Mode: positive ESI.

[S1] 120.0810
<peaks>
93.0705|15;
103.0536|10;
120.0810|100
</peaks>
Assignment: Ion formula C8H10N+; adduct and structure open. May be an in-source fragment. Observed at 49 s.
Peak formulas, by exact mass: 120.0810 = C8H10N+ precursor; 103.0536 = C8H7+ (loss of NH3); 93.0705 = C7H9+ (loss of HCN)

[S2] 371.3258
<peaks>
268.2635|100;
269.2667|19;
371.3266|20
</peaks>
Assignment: Ion formula C21H43N2O3+; adduct and structure open. Observed at 317 s.
Peak formulas, by exact mass: 371.3266 = C21H43N2O3+ precursor; 268.2635 = C17H34NO+ (loss of C4H9NO2)

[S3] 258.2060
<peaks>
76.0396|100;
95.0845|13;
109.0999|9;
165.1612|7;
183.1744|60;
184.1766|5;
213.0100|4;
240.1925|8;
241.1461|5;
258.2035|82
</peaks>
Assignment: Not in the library, but it fragments like N-palmitoylglycine (CCCCCCCCCCCCCCCC(=O)NCC(=O)O) offset by -56.0626 = -C4H8. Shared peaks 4, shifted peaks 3. So [M+H]+ of C14H27NO3. Suggests C4H8 fewer (shorter chain). The scaffold is a hypothesis. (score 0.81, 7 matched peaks). Observed at 327 s.
Peak formulas, by exact mass: 258.2035 = C14H28NO3+ precursor; 183.1744 = C12H23O+ (loss of C2H5NO2); 109.0999 = C8H13+ (loss of C6H15NO3); 95.0845 = C7H11+ (loss of C7H17NO3); 76.0396 = C2H6NO2+ (loss of C12H22O)

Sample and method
Organism: Homo sapiens
Instrument: maXis
Preparation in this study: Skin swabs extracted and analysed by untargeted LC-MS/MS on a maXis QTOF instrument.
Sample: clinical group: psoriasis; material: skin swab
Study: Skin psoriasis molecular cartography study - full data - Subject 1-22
